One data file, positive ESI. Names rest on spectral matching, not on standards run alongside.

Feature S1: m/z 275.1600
# dominant
158.1172 [C8H16NO2+]
# major
86.0973 [C5H12N+]
# minor
56.0519; 102.0565; 128.0482; 130.0657 [C9H8N+]; 144.0385; 144.0774; 146.1182 [C7H16NO2+]; 187.0861 [C11H11N2O+ (CH12O4 lost)]; 201.0435; 201.1111
# trace
90.0556 [C3H8NO2+]; 158.0560
Annotation: Ion C12H23N2O5+, likely [M+H]+ of C12H22N2O5; structure open. (p = 0.94). Retention 441 s.
Candidates for C12H22N2O5 [M+H]+, with the chance of each: CCC(C)C(NC(=O)C(C)O)C(=O)NC(C)C(=O)O (in silico) (0.13); other (0.87)

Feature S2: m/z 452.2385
# dominant
144.1018 [C7H14NO2+]
# major
243.1729 [C15H21N3+•]
# minor
69.0707 [C5H9+]; 136.0706; 271.1606; 281.1538 [C19H21O2+]
# trace
76.0414; 98.0961 [C6H12N+]; 120.0841; 170.0456 [C7H8NO4+]; 225.1288; 228.1052; 236.1303; 322.1241
Annotation: Ion C22H34N3O7+, likely [M+H]+ of C22H33N3O7; structure open. Class: Carboxylic acids and derivatives. (p = 0.96). Retention 448 s.

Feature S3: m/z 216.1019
# dominant
152.0616 [C12H8+•]; 183.0670; 198.0913 [C13H12NO+ (H2O lost)]
# major
154.0646 [C11H8N+ (C2H6O2 lost)]
# minor
127.0544 [C10H7+ (C3H7NO2 lost)]; 128.0627; 150.0490; 151.0543 [C12H7+ (CH7NO2 lost)]; 153.0697 [C12H9+ (CH5NO2 lost)]; 155.0735; 167.0724; 179.0735; 180.0796; 196.0753
Annotation: Ion C13H14NO2+, likely [M+H]+ of C13H13NO2; structure open. (p = 1.00). Retention 444 s.

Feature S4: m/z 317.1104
# dominant
170.0454 [C7H8NO4+]; 317.1118 [precursor]
# minor
84.0824; 86.1011; 107.0509; 142.0878; 142.1225 [C8H16NO+]; 168.0659 [C8H10NO3+]; 188.0701 [C11H10NO2+]; 210.0877; 225.1447; 242.0812 [C14H12NO3+ (H6NNaO2 lost)]; 250.0796; 282.0750
Annotation: Ion C14H18N2NaO5+, likely [M+Na]+ of C14H18N2O5; structure open. Class: Carboxylic acids and derivatives. This ion alone may not settle the call. (p = 0.93). Retention 449 s.

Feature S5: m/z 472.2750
# dominant
173.0926 [C7H13N2O3+]
# minor
70.0670; 72.0830; 86.0963 [C5H12N+]; 183.1131 [C9H15N2O2+]; 201.1213; 272.1596 [C12H22N3O4+]; 282.1806 [C14H24N3O3+]; 472.2733 [precursor]
# trace
173.1232; 189.9920; 262.0237; 300.1996; 400.1223
Annotation: Ion C21H38N5O7+, likely [M+H]+ of C21H37N5O7; structure open. Class: Polypeptides. (p = 0.99). Retention 476 s.
Candidates for C21H37N5O7 [M+H]+, with the chance of each: CC(C)C(NC(=O)C(N)C(C)O)C(=O)NC(C(=O)N1CCCC1C(=O)NCC(=O)O)C(C)C (0.06); CC(C)C(N)C(=O)NC(C(=O)NC(C(=O)N1CCCC1C(=O)NCC(=O)O)C(C)C)C(C)O (in silico) (0.05); CCC(C)C(N)C(=O)NC(CO)C(=O)NC(C(=O)N1CCCC1C(=O)NCC(=O)O)C(C)C (in silico) (0.04); other (0.85)

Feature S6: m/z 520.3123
# dominant
310.1776 [C15H24N3O4+]; 520.3118 [precursor]
# major
213.1245 [C10H17N2O3+]; 407.2294 [C20H31N4O5+]
# minor
70.0675; 126.0565; 183.1507 [C10H19N2O+]; 195.1124 [C10H15N2O2+]; 211.1435; 308.1992; 474.1953
# trace
86.0974 [C5H12N+]; 98.0627; 167.1216
Annotation: Ion C26H42N5O6+, likely [M+H]+ of C26H41N5O6; structure open. Class: Polypeptides. (p = 1.00). Retention 469 s.
Candidates for C26H41N5O6 [M+H]+, with the chance of each: CCC(C)C(N)C(=O)N1CCCC1C(=O)N1CCCC1C(=O)N1CCCC1C(=O)N1CCCC1C(=O)O (in silico) (0.12); CC(C)CC(N)C(=O)N1CCCC1C(=O)N1CCCC1C(=O)N1CCCC1C(=O)N1CCCC1C(=O)O (in silico) (0.08); other (0.80)

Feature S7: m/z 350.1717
# dominant
120.0806 [C8H10N+]; 207.1136 [C11H15N2O2+]
# major
116.0739; 144.0807 [C10H10N+]; 162.0872 [C5H12N3O3+]
# minor
70.0675; 87.0586; 140.0141; 142.0292; 159.9809; 164.0766; 235.1057; 258.0470; 278.0765 [C12H12N3O5+ (C5H12 lost)]
Annotation: Ion C17H24N3O5+, likely [M+H]+ of C17H23N3O5; structure open. Class: Carboxylic acids and derivatives. (p = 0.96). Retention 448 s.
Candidates for C17H23N3O5 [M+H]+, with the chance of each: Ser-Phe-Pro, NC(CO)C(=O)NC(Cc1ccccc1)C(=O)N1CCCC1C(=O)O (0.46); other (0.54)

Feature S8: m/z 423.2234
# dominant
70.0675; 72.0807 [C4H10N+]; 116.0703 [C5H10NO2+]; 181.0975 [C9H13N2O2+]; 215.1378
# major
209.0902; 249.1579; 378.1971
# minor
166.0858 [C9H12NO2+]; 229.1584 [C16H21O+]; 280.1366; 280.1609; 295.1627 [C10H23N4O6+]; 405.1677
Annotation: Ion C20H31N4O6+, likely [M+H]+ of C20H30N4O6; structure open. (p = 0.94). Retention 483 s.
Candidates, with the chance of each: CC(C)C(NC(=O)C1CCCN1C(=O)C1CCC(=O)N1)C(=O)N1CCCC1C(=O)O as [M+H]+ (in silico) (0.16); CC(C)C(NC(=O)C1CCCN1C(=O)C(N)CCC(=O)O)C(=O)N1CCCC1C(=O)O as [M+H-H2O]+ (in silico) (0.03); other (0.81)

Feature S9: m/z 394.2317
# dominant
86.0978; 178.0869 [C10H12NO2+]; 185.1655 [C10H21N2O+]
# major
72.0836; 144.1030 [C7H14NO2+]; 213.1578; 291.1678
# minor
105.0707 [C8H9+]; 132.0794; 136.0707; 165.0541 [C9H9O3+]; 182.0838 [C12H10N2+•]; 281.0829; 295.1582 [C19H21NO2+•]
Annotation: Ion C20H32N3O5+, likely [M+H]+ of C20H31N3O5; structure open. Class: Polypeptides. (p = 0.93). Retention 462 s.

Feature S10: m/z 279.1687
# dominant
120.0815 [C8H10N+]; 149.0240 [C8H5O3+]
# minor
86.0979; 103.0549 [C8H7+]; 121.0277 [C7H5O2+]; 201.0462; 212.0647
# trace
65.0407; 77.0406; 91.0530; 93.0342 [C6H5O+]; 93.0682; 97.9906; 168.0700
Annotation: Ion C15H23N2O3+, likely [M+H]+ of C15H22N2O3; structure open. Class: Carboxylic acids and derivatives. (p = 0.99). Retention 499 s.
Candidates for C15H22N2O3 [M+H]+, with the chance of each: H-Leu-Phe-OH, CC(C)CC(N)C(=O)NC(Cc1ccccc1)C(=O)O (0.05); H-Phe-Leu-OH, CC(C)CC(NC(=O)C(N)Cc1ccccc1)C(=O)O (0.05); other (0.90)

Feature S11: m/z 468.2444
# dominant
244.1283 [C10H18N3O4+]
# major
147.0756
# minor
70.0671; 130.0500 [C5H8NO3+]; 197.1263 [C5H17N4O4+]; 227.1027 [C10H15N2O4+]
# trace
84.0475; 86.0981; 198.1219; 199.1055 [C4H15N4O5+]; 226.1174; 335.1871; 353.2204; 468.2495 [precursor]
Annotation: Ion C21H34N5O7+, likely [M+H]+ of C21H33N5O7; structure open. Class: Polypeptides. (p = 0.99). Retention 464 s.
Candidates for C21H33N5O7 [M+H]+, with the chance of each: CCC(C)C(NC(=O)C1CCC(=O)N1)C(=O)N1CCCC1C(=O)NC(CCC(N)=O)C(=O)O (in silico) (0.13); CC(C)CC(NC(=O)C1CCC(=O)N1)C(=O)N1CCCC1C(=O)NC(CCC(N)=O)C(=O)O (in silico) (0.05); other (0.82)

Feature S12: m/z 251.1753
# dominant
151.1234 [C9H15N2+]; 251.1756 [precursor]
# minor
109.0754 [C6H9N2+]; 110.0837; 149.1081 [C9H13N2+]; 150.1162 [C9H14N2+•]
# trace
123.0887; 134.0932; 135.0906; 147.0958; 163.1218; 208.1270; 211.1415; 249.0806
Annotation: Composition C14H23N2O2+; not identified further. (p = 0.99). Retention 471 s.

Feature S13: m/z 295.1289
# dominant
120.0807 [C8H10N+]
# minor
60.0481; 102.0584; 103.0544 [C8H7+]; 166.0879 [C9H12NO2+]; 277.1172
# trace
77.0399; 84.0474; 119.0702; 130.0637; 131.0498 [C9H7O+]; 136.0742; 149.0296; 149.0612 [C9H9O2+]
Annotation: Formula C14H18N2O5, ion [M+H]+. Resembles Glutamylphenylalanine (NC(CCC(=O)NC(Cc1ccccc1)C(=O)O)C(=O)O) but not peak for peak; possibly an isomer. The isomer 4-amino-4-[(1-carboxy-2-phenylethyl)carbamoyl]butanoic acid (NC(CCC(=O)O)C(=O)NC(Cc1ccccc1)C(=O)O) fits about as well. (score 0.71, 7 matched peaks). Retention 448 s.

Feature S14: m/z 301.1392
# dominant
144.1020 [C7H14NO2+]
# minor
69.0717; 76.0413; 84.0454 [C4H6NO+]; 98.0977 [C6H12N+]; 153.0651 [C7H9N2O2+]; 187.0716 [C7H11N2O4+]; 255.1298
# trace
70.0652; 130.0888; 171.0758; 199.0731; 237.1192; 283.1261
Annotation: Ion C13H21N2O6+, likely [M+H]+ of C13H20N2O6; structure open. Class: Carboxylic acids and derivatives. (p = 0.95). Retention 495 s.

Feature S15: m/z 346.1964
# dominant
187.1079 [C8H15N2O3+]
# major
72.0832; 130.0863 [C6H12NO2+]
# minor
55.0581; 84.0823; 86.0972 [C5H12N+]; 88.0410; 132.1011 [C6H14NO2+]; 141.1027 [C7H13N2O+]; 170.0792; 215.1032 [C9H15N2O4+]
# trace
128.0731; 143.1208; 346.1967 [precursor]
Annotation: Ion C15H28N3O6+, likely [M+H]+ of C15H27N3O6; structure open. (p = 0.98). Retention 478 s.

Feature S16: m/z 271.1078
# dominant
198.0914 [C13H12NO+ (C2H3NO2 lost)]
# minor
128.0609; 129.0684; 144.0788; 154.0658 [C11H8N+]; 155.0751; 156.0797; 168.0803 [C12H10N+]; 170.0939; 211.1472; 249.0889
# trace
130.0642; 167.0694; 180.0810 [C13H10N+ (C2H5NO3 lost)]
Annotation: Ion C15H15N2O3+, likely [M+H]+ of C15H14N2O3; structure open. (p = 0.93). Retention 470 s.

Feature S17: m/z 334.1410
# dominant
120.0812 [C8H10N+]
# major
231.1118 [C13H15N2O2+]
# minor
70.0672; 84.0450 [C4H6NO+]; 103.0555 [C8H7+]; 116.0709 [C5H10NO2+]; 170.0512; 186.0911 [C12H12NO+]; 191.1181 [C11H15N2O+]; 202.1030; 242.0734; 259.1064
# trace
180.0784; 288.1081
Annotation: Composition C16H20N3O5+; not identified further. (p = 0.99). Retention 451 s.

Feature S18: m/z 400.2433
# dominant
144.1011 [C7H14NO2+]
# major
257.1866 [C13H25N2O3+]
# minor
86.0985; 98.0969 [C6H12N+]; 116.0715 [C5H10NO2+]; 142.0843; 285.1816 [C14H25N2O4+]
# trace
69.0707; 70.0679; 76.0437; 229.1606; 249.1188; 267.1304; 354.1015
Annotation: Ion C19H34N3O6+, likely [M+H]+ of C19H33N3O6; structure open. Class: Carboxylic acids and derivatives. (p = 0.97). Retention 491 s.

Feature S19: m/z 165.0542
# dominant
65.0393 [C5H5+]; 91.0541 [C7H7+ (C2H2O3 lost)]
# major
119.0476; 147.0424
# minor
51.0245; 75.0245; 77.0391 [C6H5+ (C3H4O3 lost)]; 89.0371
# trace
50.0163; 74.0151; 78.0392; 101.0377; 102.0455; 118.0380
Annotation: Composition C9H9O3+; not identified further. This ion alone may not settle the call. (p = 0.93). Retention 482 s.

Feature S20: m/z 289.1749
# dominant
158.0816 [C7H12NO3+]; 176.0911 [C7H14NO4+]
# major
84.0451 [C4H6NO+]; 86.0965 [C5H12N+]; 102.0573
# minor
60.0486; 70.0668; 116.0734; 130.0941; 156.0781; 157.0874 [C8H13O3+]; 168.0752; 197.0675; 271.1194
Annotation: Ion C13H25N2O5+, likely [M+H]+ of C13H24N2O5; structure open. Class: Carboxylic acids and derivatives. (p = 0.97). Retention 500 s.
Candidates for C13H24N2O5 [M+H]+, with the chance of each: CCOC(=O)C(CCC(=O)O)NC(=O)C(N)C(C)CC (in silico) (0.13); other (0.87)

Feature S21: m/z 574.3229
# dominant
213.1247 [C10H17N2O3+]
# major
263.1449 [C19H19O+]
# minor
70.0680; 72.0829; 136.0723 [C3H10N3O3+]; 235.1456 [C13H19N2O2+]; 281.1467 [C9H21N4O6+]; 288.1012; 312.1892 [C10H26N5O6+]; 360.1875 [C14H26N5O6+]; 362.1776
# trace
312.2042; 387.1458 [C21H23O7+]; 574.3178
Annotation: Ion C29H44N5O7+, likely [M+H]+ of C29H43N5O7; structure open. Class: Polypeptides. (p = 0.95). Retention 447 s.

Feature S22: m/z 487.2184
# dominant
136.0761 [C8H10NO+]; 279.1359 [C14H19N2O4+]
# major
70.0662 [C4H8N+]; 116.0695; 181.0949; 214.1173
# minor
72.0840; 119.0547; 197.0931 [C9H13N2O3+]; 209.0955; 313.1884 [C14H25N4O4+]; 344.1655 [C23H22NO2+]; 353.1778; 487.2252 [precursor]
Annotation: Ion C24H31N4O7+, likely [M+H]+ of C24H30N4O7; structure open. Class: Polypeptides. (p = 0.97). Retention 485 s.
Candidates for C24H30N4O7 [M+H]+, with the chance of each: O=C1CCC(C(=O)N2CCCC2C(=O)NC(Cc2ccc(O)cc2)C(=O)N2CCCC2C(=O)O)N1 (in silico) (0.14); other (0.86)

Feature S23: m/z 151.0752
# dominant
65.0408; 91.0534 [C7H7+ (C2H4O2 lost)]
# major
77.0405; 79.0554 [C6H7+ (C3H4O2 lost)]
# minor
51.0257; 63.0253; 93.0580; 107.0494 [C7H7O+ (C2H4O lost)]; 119.0476; 136.0531 [C8H8O2+•]; 151.0716
# trace
56.9680; 94.0620
Annotation: Composition C9H11O2+; not identified further. (p = 0.94). Retention 462 s.

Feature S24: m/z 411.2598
# dominant
169.1346 [C9H17N2O+]; 197.1279 [C10H17N2O2+]; 411.2588 [precursor]
# major
70.0674; 296.1964 [C15H26N3O3+]
# minor
72.0834; 98.0616; 116.0715 [C5H10NO2+]; 215.1391 [C10H19N2O3+]; 268.2029 [C14H26N3O2+]; 312.1913 [C15H26N3O4+ (C5H9NO lost)]
# trace
148.0611; 192.0763; 294.1718
Annotation: Ion C20H35N4O5+, likely [M+H]+ of C20H34N4O5; structure open. Class: Polypeptides. (p = 1.00). Retention 483 s.
Candidates for C20H34N4O5 [M+H]+, with the chance of each: CC(C)C(N)C(=O)N1CCCC1C(=O)NC(C(=O)N1CCCC1C(=O)O)C(C)C (in silico) (0.21); Pro-Val-Val-Pro, CC(C)C(NC(=O)C1CCCN1)C(=O)NC(C(=O)N1CCCC1C(=O)O)C(C)C (0.04); other (0.75)

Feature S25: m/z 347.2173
# dominant
86.0975 [C5H12N+]; 128.1074 [C7H14NO+]; 132.1018 [C6H14NO2+]
# major
156.1022 [C8H14NO2+]; 174.1122 [C8H16NO3+]
Annotation: Composition C16H31N2O6+; not identified further. Class: Carboxylic acids and derivatives. (p = 1.00). Retention 495 s.

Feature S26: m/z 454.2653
# dominant
226.1184 [C10H16N3O3+]
# major
339.2040 [C16H27N4O4+]
# minor
70.0674; 115.0849; 116.0693; 198.1209; 214.1531; 229.1550 [C11H21N2O3+]; 242.1489 [C11H20N3O3+]; 437.2276
# trace
84.0498; 158.1041 [C5H12N5O+]; 357.2299; 436.1576
Annotation: Ion C21H36N5O6+, likely [M+H]+ of C21H35N5O6; structure open. Class: Polypeptides. (p = 0.98). Retention 512 s.
Candidates for C21H35N5O6 [M+H]+, with the chance of each: CCC(C)C(NC(=O)C(CCC(N)=O)NC(=O)C1CCCN1)C(=O)N1CCCC1C(=O)O (in silico) (0.06); CC(C)CC(NC(=O)C(CCC(N)=O)NC(=O)C1CCCN1)C(=O)N1CCCC1C(=O)O (in silico) (0.06); other (0.88)

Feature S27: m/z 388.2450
# dominant
130.0863 [C6H12NO2+]
# major
243.1707 [C12H23N2O3+]
# minor
84.0823; 86.0978 [C5H12N+]; 231.1710 [C11H23N2O3+]; 266.9978; 271.1683; 355.0712
# trace
55.0559; 56.0519; 129.0773; 148.0601; 250.9690; 370.1855
Annotation: Ion C18H34N3O6+, likely [M+H]+ of C18H33N3O6; structure open. (p = 0.92). Retention 501 s.

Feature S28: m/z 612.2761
# dominant
612.2758 [precursor]
# major
253.1293
# minor
120.0809 [C8H10N+]; 156.0759; 235.1191; 594.2700 [C29H36N7O7+ (H2O lost)]
# trace
70.0671; 110.0719 [C5H8N3+]; 166.0611 [C7H8N3O2+]; 207.1216; 400.1934; 439.0829; 566.2683; 610.3297
Annotation: Ion C29H38N7O8+, likely [M+H]+ of C29H37N7O8; structure open. (p = 0.99). Retention 500 s.

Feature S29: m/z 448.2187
# dominant
263.1385 [C14H19N2O3+]
# major
70.0672; 320.1601 [C16H22N3O4+]
# minor
127.0847; 155.0832; 186.0864 [C7H12N3O3+]; 217.1342 [C13H17N2O+]; 240.1021 [C15H14NO2+]; 377.1910; 387.1611; 402.2189; 430.1961; 430.2188; 448.2206 [precursor]
Annotation: Ion C21H30N5O6+, likely [M+H]+ of C21H29N5O6; structure open. Class: Polypeptides. (p = 0.96). Retention 483 s.
Candidates for C21H29N5O6 [M+H]+, with the chance of each: CC(N)C(=O)NCC(=O)NCC(=O)N1CCCC1C(=O)NC(Cc1ccccc1)C(=O)O (in silico) (0.16); other (0.84)

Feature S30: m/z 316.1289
# dominant
145.0753 [C9H9N2+]; 146.0616 [C9H8NO+]; 156.0443 [C10H6NO+]; 173.0710 [C10H9N2O+]; 253.0957
# major
70.0666; 128.0471; 130.0647 [C9H8N+]; 132.0447 [C8H6NO+]; 252.1131 [C15H14N3O+ (CH2O2 + H2O lost)]; 270.1255 [C15H16N3O2+ (CH2O2 lost)]; 298.1239
# minor
137.0678; 298.1065
Annotation: Ion C16H18N3O4+, likely [M+H]+ of C16H17N3O4; structure open. (p = 0.92). Retention 459 s.

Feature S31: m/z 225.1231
# dominant
147.0921 [C9H11N2+ (C2H6O3 lost)]; 165.1031 [C9H13N2O+ (C2H4O2 lost)]
# major
122.0852 [C7H10N2+•]; 123.0924 [C7H11N2+]
# minor
80.0516; 107.0627; 121.0774 [C7H9N2+]; 131.0621; 132.0683 [C8H8N2+•]; 135.0900; 145.0761 [C9H9N2+ (C2H8O3 lost)]; 146.0849; 192.9981; 209.0269
Annotation: Ion C11H17N2O3+, likely [M+H]+ of C11H16N2O3; structure open. Class: Diazines. (p = 0.99). Retention 454 s.

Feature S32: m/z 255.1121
# dominant
160.0762 [C10H10NO+ (C5H5NO lost)]; 255.1131 [precursor]
# major
132.0448 [C8H6NO+]; 132.0788; 142.0663 [C10H8N+]
# minor
70.0685; 77.0398 [C6H5+]; 91.0554 [C7H7+]; 115.0545 [C9H7+]; 117.0580 [C8H7N+•]; 165.0650; 180.0845; 187.0857 [C11H11N2O+ (C4H4O lost)]; 237.1504
Annotation: Ion C15H15N2O2+, likely [M+H]+ of C15H14N2O2; structure open. Class: Pyrrolidines. (p = 0.97). Retention 475 s.
Candidates for C15H14N2O2 [M+H]+, with the chance of each: O=C1Nc2ccccc2C12CCNC2c1ccco1 (in silico) (0.17); other (0.83)

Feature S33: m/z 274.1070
# dominant
256.0972 [C15H14NO3+ (H2O lost)]
# minor
141.0701 [C11H9+]; 165.0712 [C13H9+]; 167.0723; 168.0810 [C12H10N+]; 180.0803 [C13H10N+ (C2H6O4 lost)]; 182.0966 [C13H12N+ (C2H4O4 lost)]; 196.0765 [C13H10NO+ (C2H6O3 lost)]; 201.0515; 210.0926 [C14H12NO+ (CH2O2 + H2O lost)]; 211.1010 [C14H13NO+•]
# trace
154.0649; 183.0440; 274.1091 [precursor]
Annotation: Ion C15H16NO4+, likely [M+H]+ of C15H15NO4; structure open. (p = 0.75). Retention 467 s.

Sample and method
Source given for the study: vinegar
Mass spectrometer: Agilent 5977B,  TripleTOF5600
This injection: material: commercial vinegar
Dataset: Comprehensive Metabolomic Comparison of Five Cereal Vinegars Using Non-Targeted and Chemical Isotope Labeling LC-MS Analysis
Keywords: GC-MS, LC-MS
Accession: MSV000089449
